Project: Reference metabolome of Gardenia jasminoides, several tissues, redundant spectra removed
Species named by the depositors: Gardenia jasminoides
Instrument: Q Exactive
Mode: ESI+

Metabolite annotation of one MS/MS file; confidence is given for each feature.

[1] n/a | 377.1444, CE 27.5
<4% | 71.014 83.050 123.081 139.039 155.070 216.124 341.170
4-15% | 79.055 [C6H7+] 85.029 [C4H5O2+] 109.065 [C7H9O+] 111.044 [C6H7O2+] 133.065 [C9H9O+] 215.091 [C10H15O5+] 377.140
15-50% | 105.070 [C8H9+] 119.049 [C8H7O+] 151.075 [C9H11O2+] 197.081 [C10H13O4+]
>50% | 81.071 [C6H9+] 137.060 [C8H9O2+] 161.060 [C10H9O2+] 179.070 [C10H11O3+]
Best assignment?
Likely formula C16H24O10 ([M+H]+, ion C16H25O10+).

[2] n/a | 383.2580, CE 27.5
15-50% | 67.055 [C5H7+] 79.055 [C6H7+] 81.071 [C6H9+] 91.055 [C7H7+] 95.086 [C7H11+] 107.086 [C8H11+] 109.102 [C8H13+] 121.101 [C9H13+] 123.081 [C8H11O+] 131.086 [C10H11+] 133.101 [C10H13+] 143.086 [C11H11+] 145.101 [C11H13+] 151.075 [C9H11O2+] 157.101 [C12H13+] 165.091 [C10H13O2+] 203.143 [C14H19O+]
>50% | 93.070 [C7H9+] 105.070 [C8H9+] 119.086 [C9H11+] 221.154 [C14H21O2+] 383.258 [precursor]
What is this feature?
Ion formula C25H35O3+; adduct and structure open. Likely class: Prenol lipids.

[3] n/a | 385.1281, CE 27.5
4-15% | 166.078 [C13H10+•] 265.086 [C17H13O3+] 279.102 [C18H15O3+]
15-50% | 105.070 [C8H9+] 131.050 [C9H7O+] 145.028 [C9H5O2+] 159.044 [C10H7O2+] 165.070 [C13H9+] 189.055 [C11H9O3+] 190.078 [C15H10+•] 191.086 [C15H11+] 209.097 [C15H13O+] 219.080 [C16H11O+] 237.091 [C16H13O2+] 247.075 [C17H11O2+] 275.070 293.081 [C18H13O4+ loss of C3H8O3] 307.096 321.076 [C19H13O5+ loss of C2H8O2] 335.091
>50% | 103.055 [C8H7+] 205.049 [C11H9O4+]
Annotation?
Likely formula C21H20O7 ([M+H]+, ion C21H21O7+).

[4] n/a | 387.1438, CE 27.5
<4% | 79.055 94.042 107.050 145.065 147.044 163.038
4-15% | 70.066 85.029 [C4H5O2+] 86.097 91.055 [C7H7+] 122.036 173.060 [C11H9O2+] 181.050 [C9H9O4+] 207.138 [C13H19O2+] 305.082 [C19H13O4+ loss of C2H10O3] 319.096 337.107 [C20H17O5+ loss of CH6O2] 351.123 [C21H19O5+ loss of 2 H2O]
15-50% | 167.070 [C9H11O3+] 357.133 [C20H21O6+ loss of CH2O] 387.144 [precursor]
>50% | 137.060 [C8H9O2+]
What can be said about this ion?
Ion formula C21H23O7+; adduct and structure open.

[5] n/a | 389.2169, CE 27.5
4-15% | 81.071 [C6H9+] 85.029 [C4H5O2+] 109.065 [C7H9O+] 109.102 [C8H13+] 131.086 [C10H11+] 135.081 [C9H11O+] 147.117 [C11H15+]
15-50% | 93.070 [C7H9+] 95.086 [C7H11+] 99.081 [C6H11O+] 107.086 [C8H11+] 121.065 [C8H9O+] 121.102 [C9H13+] 123.081 [C8H11O+] 133.101 [C10H13+] 149.133 [C11H17+] 151.112 [C10H15O+] 163.148 [C12H19+] 173.133 [C13H17+]
>50% | 149.096 [C10H13O+] 191.143 [C13H19O+] 209.154 [C13H21O2+]
Best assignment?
Likely formula C19H32O8 ([M+H]+, ion C19H33O8+). Likely class: Fatty Acyls.

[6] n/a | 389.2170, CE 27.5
4-15% | 55.055 [C4H7+] 69.034 [C4H5O+] 81.071 [C6H9+] 83.050 [C5H7O+] 93.071 [C7H9+] 95.086 [C7H11+] 107.086 [C8H11+] 109.065 [C7H9O+] 109.102 [C8H13+] 111.081 [C7H11O+] 121.102 [C9H13+] 135.080 [C9H11O+] 149.132 [C11H17+] 151.112 [C10H15O+] 153.091 [C9H13O2+] 163.149 [C12H19+] 173.133 [C13H17+] 227.164 [C13H23O3+]
15-50% | 125.096 [C8H13O+] 191.143 [C13H19O+]
>50% | 149.096 [C10H13O+] 209.154 [C13H21O2+]
What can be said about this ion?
Likely formula C19H32O8 ([M+H]+, ion C19H33O8+). Likely class: Fatty Acyls.

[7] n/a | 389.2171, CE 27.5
4-15% | 67.055 [C5H7+] 81.071 [C6H9+] 99.081 [C6H11O+] 105.070 [C8H9+] 109.065 [C7H9O+] 109.102 [C8H13+] 135.080 [C9H11O+] 147.117 [C11H15+]
15-50% | 93.071 [C7H9+] 95.086 [C7H11+] 107.086 [C8H11+] 121.065 [C8H9O+] 121.102 [C9H13+] 123.081 [C8H11O+] 133.101 [C10H13+] 149.132 [C11H17+] 151.111 [C10H15O+] 163.148 [C12H19+] 173.133 [C13H17+]
>50% | 149.096 [C10H13O+] 191.143 [C13H19O+] 209.154 [C13H21O2+]
Which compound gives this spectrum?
Likely formula C19H32O8 ([M+H]+, ion C19H33O8+). Likely class: Fatty Acyls.

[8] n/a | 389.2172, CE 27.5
<4% | 69.034 93.070 99.045 105.070 107.086 109.065 125.096 133.101 151.112
4-15% | 85.029 [C4H5O2+] 121.102 [C9H13+] 191.143 [C13H19O+] 227.164 [C13H23O3+]
15-50% | 209.154 [C13H21O2+]
>50% | 149.096 [C10H13O+]
What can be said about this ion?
Likely formula C19H32O8 ([M+H]+, ion C19H33O8+).

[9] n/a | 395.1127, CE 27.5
4-15% | 161.060 [C10H9O2+]
15-50% | 129.034 [C9H5O+]
>50% | 189.055 [C11H9O3+]
What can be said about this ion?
Best ion formula, uncertain: C22H19O7+.

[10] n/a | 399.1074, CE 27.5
<4% | 68.998 173.060 245.080 285.040 299.055 311.055 337.071
4-15% | 161.060 [C10H9O2+] 227.070 [C14H11O3+] 229.086 [C14H13O3+] 255.065 301.034 [C15H9O7+ loss of C6H10O] 313.035 [C16H9O7+ loss of C5H10O] 327.050 [C17H11O7+ loss of C4H8O] 353.102 [C20H17O6+ loss of CH2O2] 363.085
15-50% | 189.055 [C11H9O3+] 273.076 [C15H13O5+] 355.081 [C19H15O7+ loss of C2H4O] 381.097 [C21H17O7+ loss of H2O]
>50% | 153.018 [C7H5O4+] 399.107 [precursor]
What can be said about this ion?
Ion formula C21H19O8+; adduct and structure open.

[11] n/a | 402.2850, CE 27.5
15-50% | 69.071 [C5H9+] 71.050 [C4H7O+] 81.034 [C5H5O+] 107.086 [C8H11+] 109.101 [C8H13+] 123.081 [C8H11O+] 131.086 [C10H11+] 133.101 [C10H13+] 145.101 [C11H13+] 147.117 [C11H15+] 159.117 [C12H15+] 349.237
>50% | 67.055 [C5H7+] 79.055 [C6H7+] 81.071 [C6H9+] 91.055 [C7H7+] 93.070 [C7H9+] 95.086 [C7H11+] 105.070 [C8H9+] 109.065 [C7H9O+] 119.086 [C9H11+] 275.201 [C18H27O2+]
Identity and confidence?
Likely formula C21H36O6 ([M+NH4]+, ion C21H40NO6+).

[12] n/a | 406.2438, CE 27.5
4-15% | 79.055 [C6H7+] 81.071 [C6H9+] 85.029 [C4H5O2+] 91.055 [C7H7+] 121.065 [C8H9O+] 147.116 163.148 [C12H19+]
15-50% | 93.070 [C7H9+] 98.976 105.070 [C8H9+] 107.086 [C8H11+] 119.086 [C9H11+] 121.101 [C9H13+] 133.101 [C10H13+] 145.101 [C11H13+] 149.096 [C10H13O+] 173.133 [C13H17+] 175.148 [C13H19+] 191.107 [C12H15O2+]
>50% | 131.086 [C10H11+] 191.143 [C13H19O+] 209.117 [C12H17O3+]
Identity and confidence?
Likely formula C19H32O8 ([M+NH4]+, ion C19H36NO8+).
Candidates for C19H32O8 [M+NH4]+, with the chance of each: CC(=O)CCC1=C(C)C(OC2OC(CO)C(O)C(O)C2O)C(O)CC1(C)C 4%; CC1=CC(O)C(O)C(C)(C)C1C=CC(C)OC1OC(CO)C(O)C(O)C1O 4%; CC1=C(C=CC(C)O)C(C)(C)CC(OC2OC(CO)C(O)C(O)C2O)C1O 4%; other 88%

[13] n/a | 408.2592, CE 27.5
4-15% | 55.055 [C4H7+] 67.055 [C5H7+] 69.071 [C5H9+] 81.070 [C6H9+] 85.029 [C4H5O2+] 91.055 [C7H7+] 123.080 [C8H11O+] 177.163 [C13H21+]
15-50% | 93.070 [C7H9+] 95.086 [C7H11+] 99.081 [C6H11O+] 105.070 [C8H9+] 107.086 [C8H11+] 109.102 [C8H13+] 119.086 [C9H11+] 121.101 [C9H13+] 137.096 [C9H13O+] 211.169 [C13H23O2+]
>50% | 133.101 [C10H13+] 135.117 [C10H15+] 175.148 [C13H19+] 193.159 [C13H21O+]
Best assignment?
Likely formula C19H34O8 ([M+NH4]+, ion C19H38NO8+).

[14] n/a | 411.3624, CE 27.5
4-15% | 161.133 [C12H17+] 187.149 [C14H19+] 269.226 [C20H29+]
15-50% | 67.055 [C5H7+] 69.071 [C5H9+] 81.071 [C6H9+] 93.070 [C7H9+] 95.086 [C7H11+] 105.070 [C8H9+] 107.086 [C8H11+] 109.102 [C8H13+] 119.086 [C9H11+] 121.102 [C9H13+] 133.101 [C10H13+] 135.117 [C10H15+] 145.101 [C11H13+] 147.117 [C11H15+] 149.133 [C11H17+] 159.117 [C12H15+] 203.180 [C15H23+] 221.190 [C15H25O+]
>50% | 411.363 [precursor]
What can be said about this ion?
Ion formula C29H47O+; adduct and structure open.

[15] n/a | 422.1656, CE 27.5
<4% | 131.033 [C5H7O4+]
4-15% | 65.039 [C5H5+] 67.055 [C5H7+] 79.055 [C6H7+] 85.029 [C4H5O2+] 99.008 [C4H3O3+] 105.034 107.050 [C7H7O+] 145.049 [C6H9O4+] 161.060 [C10H9O2+] 165.055 [C9H9O3+] 179.070 [C10H11O3+]
15-50% | 91.055 [C7H7+] 95.050 [C6H7O+] 123.044 [C7H7O2+] 189.055 [C11H9O3+] 193.050 [C10H9O4+]
>50% | 119.049 [C8H7O+] 147.044 [C9H7O2+] 175.039 [C10H7O3+] 207.065 [C11H11O4+] 225.076 [C11H13O5+]
What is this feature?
Level 2: gardenoside | C17H24O11 | [M+NH4]+ | COC(=O)C1=COC(OC2OC(CO)C(O)C(O)C2O)C2C1C=CC2(O)CO Could also be Feretoside (COC(=O)C1=COC(OC2OC(CO)C(O)C(O)C2O)C2C(CO)=CC(O)C12). Class: Prenol lipids.

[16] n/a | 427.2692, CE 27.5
15-50% | 67.055 [C5H7+] 83.050 [C5H7O+] 85.029 [C4H5O2+] 91.055 [C7H7+] 95.050 [C6H7O+] 105.070 [C8H9+] 107.086 [C8H11+] 119.086 [C9H11+] 125.096 [C8H13O+] 147.117 [C11H15+] 217.143 [C11H21O4+] 267.159 [C15H23O4+] 409.259 [C23H37O6+ loss of H2O]
>50% | 55.055 [C4H7+] 79.055 [C6H7+] 81.034 [C5H5O+] 81.071 [C6H9+] 83.086 [C6H11+] 97.102 [C7H13+] 193.122 [C12H17O2+] 211.133 [C12H19O3+] 427.269 [precursor]
What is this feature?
Ion formula C23H39O7+; adduct and structure open.

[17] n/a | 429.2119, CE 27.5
4-15% | 79.055 [C6H7+] 93.071 [C7H9+] 119.086 [C9H11+] 127.039 [C6H7O3+] 147.117 [C11H15+] 175.112 [C12H15O+]
15-50% | 57.034 [C3H5O+] 67.055 [C5H7+] 69.034 [C4H5O+] 81.071 [C6H9+] 83.050 [C5H7O+] 83.086 [C6H11+] 85.029 [C4H5O2+] 91.055 [C7H7+] 95.050 [C6H7O+] 97.029 [C5H5O2+] 105.070 [C8H9+] 285.169
>50% | 81.034 [C5H5O+] 193.123 [C12H17O2+] 211.133 [C12H19O3+] 429.212 [precursor]
Annotation?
Ion formula C21H33O9+; adduct and structure open.

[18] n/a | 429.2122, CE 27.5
4-15% | 55.055 [C4H7+] 67.055 [C5H7+] 79.055 [C6H7+] 91.055 [C7H7+] 105.070 [C8H9+] 109.029 [C6H5O2+] 119.086 [C9H11+] 127.039 [C6H7O3+] 147.117 [C11H15+] 175.112 [C12H15O+]
15-50% | 57.034 [C3H5O+] 69.034 [C4H5O+] 81.071 [C6H9+] 83.050 [C5H7O+] 83.086 [C6H11+] 85.029 [C4H5O2+] 95.050 [C6H7O+] 97.029 [C5H5O2+] 193.123 [C12H17O2+]
>50% | 81.034 [C5H5O+] 211.133 [C12H19O3+] 429.213 [precursor]
What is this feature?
Ion formula C21H33O9+; adduct and structure open.

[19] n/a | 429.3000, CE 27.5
15-50% | 79.055 [C6H7+] 91.055 [C7H7+] 109.102 [C8H13+] 117.070 [C9H9+] 121.101 [C9H13+] 157.101 [C12H13+] 161.133 [C12H17+] 173.133 [C13H17+] 393.280 [C27H37O2+ loss of 2 H2O]
>50% | 81.071 [C6H9+] 93.070 [C7H9+] 95.086 [C7H11+] 105.070 [C8H9+] 107.086 [C8H11+] 119.086 [C9H11+] 131.086 [C10H11+] 133.101 [C10H13+] 145.101 [C11H13+] 147.117 [C11H15+] 159.117 [C12H15+] 411.289 [C27H39O3+ loss of H2O] 429.300 [precursor]
Which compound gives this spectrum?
Ion formula C27H41O4+; adduct and structure open.

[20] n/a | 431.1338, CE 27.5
<4% | 339.087
4-15% | 129.034 [C9H5O+] 161.060 [C10H9O2+] 413.124 [C22H21O8+ loss of H2O] 431.134 [precursor]
>50% | 189.055 [C11H9O3+]
Identity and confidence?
Best ion formula, uncertain: C22H23O9+.
